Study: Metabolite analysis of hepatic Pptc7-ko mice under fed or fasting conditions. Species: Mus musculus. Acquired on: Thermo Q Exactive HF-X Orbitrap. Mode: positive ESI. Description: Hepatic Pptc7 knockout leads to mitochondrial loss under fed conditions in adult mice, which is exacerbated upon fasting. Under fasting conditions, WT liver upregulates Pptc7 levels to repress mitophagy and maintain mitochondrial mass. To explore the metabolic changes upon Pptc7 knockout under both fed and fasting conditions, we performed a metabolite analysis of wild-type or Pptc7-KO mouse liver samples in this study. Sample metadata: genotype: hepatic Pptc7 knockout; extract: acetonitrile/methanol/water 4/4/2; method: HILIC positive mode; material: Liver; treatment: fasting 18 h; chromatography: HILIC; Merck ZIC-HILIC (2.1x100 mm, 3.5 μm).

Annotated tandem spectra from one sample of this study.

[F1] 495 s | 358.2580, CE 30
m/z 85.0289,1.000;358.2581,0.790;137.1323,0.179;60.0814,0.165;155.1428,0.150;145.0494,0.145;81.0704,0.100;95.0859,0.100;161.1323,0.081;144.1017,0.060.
[M+H]+ of CAR 12:1;O, C19H35NO5 (rule-based lipid annotation).

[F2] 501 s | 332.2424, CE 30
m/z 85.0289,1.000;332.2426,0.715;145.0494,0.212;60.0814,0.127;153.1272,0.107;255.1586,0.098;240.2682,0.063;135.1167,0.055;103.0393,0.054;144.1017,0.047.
Fragments: 153.1272 C10H17O+, 145.0494 C6H9O4+, 85.0289 C4H5O2+, 60.0814 C3H10N+. [M+H]+ of CAR 10:0;O, C17H33NO5 (rule-based lipid annotation). Only the carbons, unsaturation and extra oxygens of the chain are known.

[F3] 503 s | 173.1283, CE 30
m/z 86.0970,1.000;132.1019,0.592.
The ion is C8H17N2O2+. Class: Carboxylic acids and derivatives.

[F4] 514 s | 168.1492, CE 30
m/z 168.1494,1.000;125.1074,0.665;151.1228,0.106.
Ion C9H18N3+, likely [M+H]+ of C9H17N3; structure open.

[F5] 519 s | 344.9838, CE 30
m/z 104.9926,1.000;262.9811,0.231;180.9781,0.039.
Not annotated.

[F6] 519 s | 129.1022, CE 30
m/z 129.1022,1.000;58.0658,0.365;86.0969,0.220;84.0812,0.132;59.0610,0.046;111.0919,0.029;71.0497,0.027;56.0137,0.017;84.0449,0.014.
The ion is C6H13N2O+.

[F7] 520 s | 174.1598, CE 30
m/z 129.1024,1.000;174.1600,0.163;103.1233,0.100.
The ion is C8H20N3O+.
Structure candidates for C8H19N3O [M+H]+, most likely first: 1-[3-(dimethylamino)propyl]-3-ethylurea, CCNC(=O)NCCCN(C)C 0.20 | other 0.80

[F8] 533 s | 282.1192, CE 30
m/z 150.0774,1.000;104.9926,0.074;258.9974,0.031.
The ion is C11H16N5O4+.

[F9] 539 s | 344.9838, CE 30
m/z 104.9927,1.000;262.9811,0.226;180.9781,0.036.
Formula C7H7N4O9P ([M+Na]+), rings plus double bonds: 7. No structure assigned.

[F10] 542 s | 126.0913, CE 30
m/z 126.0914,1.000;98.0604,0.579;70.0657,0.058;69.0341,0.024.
The ion is C7H12NO+.
Structure candidates, most likely first: 1-(3-hydroxypropyl)pyrrolidin-2-one, O=C1CCCN1CCCO as [M+H-H2O]+ 0.34 | 1-prop-2-enylpyrrolidin-2-one, C=CCN1CCCC1=O as [M+H]+ 0.03 | other 0.63

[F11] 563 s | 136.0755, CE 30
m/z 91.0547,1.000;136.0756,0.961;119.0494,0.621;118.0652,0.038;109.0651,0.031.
Fragment formulas: 119.0494 C8H7O+, 91.0547 C7H7+. The ion is C8H10NO+. May be an in-source fragment.

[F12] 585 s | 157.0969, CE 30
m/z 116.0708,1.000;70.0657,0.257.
The ion is C7H13N2O2+. May be an in-source fragment.

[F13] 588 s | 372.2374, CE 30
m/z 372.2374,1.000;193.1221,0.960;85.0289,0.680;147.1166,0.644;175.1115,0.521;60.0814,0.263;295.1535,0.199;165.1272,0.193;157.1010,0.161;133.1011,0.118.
Level 3: CAR 12:2;O2 | C19H33NO6 | [M+H]+. The places of the oxygens and of any double bond are not determined.

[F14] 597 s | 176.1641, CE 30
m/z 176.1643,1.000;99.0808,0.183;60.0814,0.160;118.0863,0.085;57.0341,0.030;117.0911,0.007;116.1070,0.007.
Fragment formulas: 118.0863 C5H12NO2+, 117.0911 C6H13O2+, 116.1070 C6H14NO+, 99.0808 C6H11O+, 60.0814 C3H10N+, 57.0341 C3H5O+. The ion is C9H22NO2+.
Structure candidates for C9H22NO2 [M]+, most likely first: 5,6-dihydroxyhexyl(trimethyl)azanium, C[N+](C)(C)CCCCC(O)CO 0.07 | CCC(O)CC(O)C[N+](C)(C)C (in silico) 0.06 | CCCC(O)C(O)C[N+](C)(C)C (in silico) 0.03 | other 0.84

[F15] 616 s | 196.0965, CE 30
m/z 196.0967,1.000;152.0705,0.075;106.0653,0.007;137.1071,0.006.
Peaks explained: 152.0705 C8H10NO2+, 106.0653 C7H8N+. The ion is C10H14NO3+.

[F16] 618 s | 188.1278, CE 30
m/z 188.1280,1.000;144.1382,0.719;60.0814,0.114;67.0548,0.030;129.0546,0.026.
Fragment formulas: 144.1382 C8H18NO+, 60.0814 C3H10N+. The ion is C9H18NO3+.

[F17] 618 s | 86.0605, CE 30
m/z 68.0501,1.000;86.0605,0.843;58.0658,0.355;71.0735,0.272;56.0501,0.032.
Fragments: 68.0501 C4H6N+, 58.0658 C3H8N+. The ion is C4H8NO+.
Structure candidates for C4H7NO [M+H]+, most likely first: 2-Pyrrolidinone, OC1=NCCC1 0.14 | 2-iminobutanal, CCC(=N)C=O 0.12 | 1-(aziridin-2-yl)ethanone, CC(=O)C1CN1 0.04 | other 0.70

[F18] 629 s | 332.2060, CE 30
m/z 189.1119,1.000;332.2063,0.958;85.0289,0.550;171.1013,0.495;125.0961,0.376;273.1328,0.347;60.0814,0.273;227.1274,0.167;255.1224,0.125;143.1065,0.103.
Fragments are those of a acylcarnitine. Mass fits CAR 9:1;O2, C16H29NO6, as [M+H]+.

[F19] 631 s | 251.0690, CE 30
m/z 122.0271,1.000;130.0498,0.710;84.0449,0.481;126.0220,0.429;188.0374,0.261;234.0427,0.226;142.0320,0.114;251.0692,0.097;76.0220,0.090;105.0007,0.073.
Neutral losses: H3N (ammonia) to 234.0427. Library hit: gamma-Glutamylcysteine; C8H14N2O5S; [M+H]+; C(CC(O)=NC(CS)C(=O)O)C(N)C(=O)O.

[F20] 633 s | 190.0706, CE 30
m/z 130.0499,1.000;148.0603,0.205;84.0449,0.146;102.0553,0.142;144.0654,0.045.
Main product ions: 148.0603 C5H10NO4+, 130.0499 C5H8NO3+. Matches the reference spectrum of N-acetyl-dl-glutamic acid. Formula C7H11NO5, ion [M+H]+, structure CC(O)=NC(CCC(=O)O)C(=O)O.

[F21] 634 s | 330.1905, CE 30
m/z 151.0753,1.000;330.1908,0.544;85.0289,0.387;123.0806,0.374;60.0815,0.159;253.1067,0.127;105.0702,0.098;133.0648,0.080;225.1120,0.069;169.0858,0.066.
Fragments: 151.0753 C9H11O2+, 123.0806 C8H11O+, 85.0289 C4H5O2+, 60.0815 C3H10N+. The ion is C16H28NO6+. Class: Fatty Acyls.

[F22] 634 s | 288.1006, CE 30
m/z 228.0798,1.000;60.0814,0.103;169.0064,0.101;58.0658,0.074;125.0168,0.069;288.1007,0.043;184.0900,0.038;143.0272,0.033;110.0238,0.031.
Tentative composition C11H18N3O4S+.

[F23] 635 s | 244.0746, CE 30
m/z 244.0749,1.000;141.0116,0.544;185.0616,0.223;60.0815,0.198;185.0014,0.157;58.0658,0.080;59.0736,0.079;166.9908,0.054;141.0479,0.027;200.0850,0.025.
Main product ions: 185.0014 C6H5N2O3S+, 141.0116 C5H5N2OS+, 60.0815 C3H10N+, 58.0658 C3H8N+. The ion is C9H14N3O3S+.

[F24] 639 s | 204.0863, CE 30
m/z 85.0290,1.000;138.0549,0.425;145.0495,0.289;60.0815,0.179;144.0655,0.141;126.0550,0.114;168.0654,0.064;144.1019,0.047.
Fragments: 145.0495 C6H9O4+, 138.0549 C7H8NO2+, 85.0290 C4H5O2+, 60.0815 C3H10N+. The ion is C8H14NO5+.

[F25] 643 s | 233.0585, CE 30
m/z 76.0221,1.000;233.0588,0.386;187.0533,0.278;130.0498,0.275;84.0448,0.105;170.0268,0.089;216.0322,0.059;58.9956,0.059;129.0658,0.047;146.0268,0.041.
The ion is C8H13N2O4S+. Class: Carboxylic acids and derivatives.
Structure candidates, most likely first: gamma-Glutamylcysteine, NC(CCC(=O)NC(CS)C(=O)O)C(=O)O as [M+H-H2O]+ 0.30 | PyroGlu-Cys, O=C1CCC(C(=O)NC(CS)C(=O)O)N1 as [M+H]+ 0.05 | other 0.65

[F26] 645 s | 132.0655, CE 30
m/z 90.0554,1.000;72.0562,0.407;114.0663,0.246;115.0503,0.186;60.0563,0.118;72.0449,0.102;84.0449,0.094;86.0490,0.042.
Ion C5H10NO3+, likely [M+H]+ of C5H9NO3; structure open. Class: Carboxylic acids and derivatives.
Structure candidates for C5H9NO3 [M+H]+, most likely first: N-acetylalanine, CC(=O)NC(C)C(=O)O 0.40 | N-Acetyl-beta-alanine, CC(=O)NCCC(=O)O 0.16 | other 0.44

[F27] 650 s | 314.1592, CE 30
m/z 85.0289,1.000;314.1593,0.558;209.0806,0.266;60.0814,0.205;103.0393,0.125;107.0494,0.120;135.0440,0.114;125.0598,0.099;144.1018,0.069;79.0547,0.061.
Fragments: 209.0806 C11H13O4+, 85.0289 C4H5O2+, 60.0814 C3H10N+. The ion is C15H24NO6+. Class: Fatty Acyls.

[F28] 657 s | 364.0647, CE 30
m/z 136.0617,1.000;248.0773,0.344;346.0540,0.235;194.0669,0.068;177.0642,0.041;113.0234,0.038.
Peaks explained: 346.0540 C10H13N5O7P+, 136.0617 C5H6N5+. Ion C10H15N5O8P+, likely [M+H]+ of C10H14N5O8P; structure open.
Structure candidates for C10H14N5O8P [M+H]+, most likely first: Fosdenopterin, Nc1nc2c(c(=O)[nH]1)NC1C(N2)OC2COP(=O)(O)OC2C1(O)O 0.07 | Nc1ncnc2c1ncn2C1(O)OC(COP(=O)(O)O)C(O)C1O (in silico) 0.03 | other 0.90

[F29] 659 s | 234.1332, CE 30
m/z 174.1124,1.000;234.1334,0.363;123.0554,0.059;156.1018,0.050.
Ion C10H20NO5+, likely [M+H]+ of C10H19NO5; structure open.

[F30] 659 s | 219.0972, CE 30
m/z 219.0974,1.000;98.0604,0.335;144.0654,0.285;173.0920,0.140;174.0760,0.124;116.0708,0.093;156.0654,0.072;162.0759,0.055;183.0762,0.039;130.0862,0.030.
Ion C8H15N2O5+, likely [M+H]+ of C8H14N2O5; structure open.
Structure candidates for C8H14N2O5 [M+H]+, most likely first: 2-[(2-aminoacetyl)amino]hexanedioic acid, NCC(=O)NC(CCCC(=O)O)C(=O)O (in silico) 0.16 | other 0.84

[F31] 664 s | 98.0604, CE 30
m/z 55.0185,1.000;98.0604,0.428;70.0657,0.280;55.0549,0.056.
The ion is C5H8NO+.
Structure candidates, most likely first: 2-azabicyclo[2.1.1]hexan-3-one, O=C1NC2CC1C2 as [M+H]+ 0.04 | 5-(hydroxymethyl)pyrrolidin-2-one, O=C1CCC(CO)N1 as [M+H-H2O]+ 0.03 | 3,4-dihydro-1H-pyridin-2-one, O=C1CCC=CN1 as [M+H]+ 0.03 | other 0.90

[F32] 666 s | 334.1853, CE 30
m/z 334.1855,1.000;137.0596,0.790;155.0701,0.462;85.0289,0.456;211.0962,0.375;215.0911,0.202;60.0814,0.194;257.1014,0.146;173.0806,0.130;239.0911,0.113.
The ion is C15H28NO7+.

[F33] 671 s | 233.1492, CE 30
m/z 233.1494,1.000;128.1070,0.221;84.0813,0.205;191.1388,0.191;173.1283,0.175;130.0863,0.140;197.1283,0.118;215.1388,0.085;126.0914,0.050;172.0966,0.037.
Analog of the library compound (CCCNCCCCC(NC(C)=O)C(=O)O); mass difference +1.9793, +O -CH2. So [M+H]+ of C10H20N2O4.

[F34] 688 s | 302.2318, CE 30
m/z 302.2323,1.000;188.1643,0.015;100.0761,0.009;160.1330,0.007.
Fragments: 188.1643 C10H22NO2+, 160.1330 C8H18NO2+, 100.0761 C5H10NO+. The ion is C16H32NO4+.

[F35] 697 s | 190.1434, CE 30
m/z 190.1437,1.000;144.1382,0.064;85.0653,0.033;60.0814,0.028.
Fragment formulas: 144.1382 C8H18NO+, 85.0653 C5H9O+, 60.0814 C3H10N+. The ion is C9H20NO3+.

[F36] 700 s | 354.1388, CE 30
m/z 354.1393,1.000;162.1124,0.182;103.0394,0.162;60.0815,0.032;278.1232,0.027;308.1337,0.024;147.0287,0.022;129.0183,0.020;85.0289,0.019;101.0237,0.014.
Ion C13H24NO10+, likely [M+H]+ of C13H23NO10; structure open.
Structure candidates for C13H23NO10 [M+H]+, most likely first: C[N+](C)(C)CC(CC(=O)[O-])OC(=O)C(O)C(O)C(O)C(O)C(=O)O (in silico) 0.17 | other 0.83

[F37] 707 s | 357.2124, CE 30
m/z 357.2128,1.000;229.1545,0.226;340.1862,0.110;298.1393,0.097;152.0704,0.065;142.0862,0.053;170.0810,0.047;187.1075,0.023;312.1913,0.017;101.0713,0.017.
Tentative composition C16H29N4O5+.

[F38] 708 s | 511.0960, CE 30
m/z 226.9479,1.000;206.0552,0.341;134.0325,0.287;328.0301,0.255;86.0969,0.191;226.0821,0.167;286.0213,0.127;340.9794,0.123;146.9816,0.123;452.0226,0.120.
Peaks explained: 226.9479 C2H6NaO7P2+, 206.0552 C5H14NNaO4P+, 134.0325 C4H5N3NaO+. Citicoline, C14H26N4O11P2, [M+Na]+, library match (level 2). SMILES C[N+](C)(C)CCOP(=O)([O-])OP(=O)(O)OCC1OC(n2ccc(N)nc2=O)C(O)C1O Isomers are not excluded.
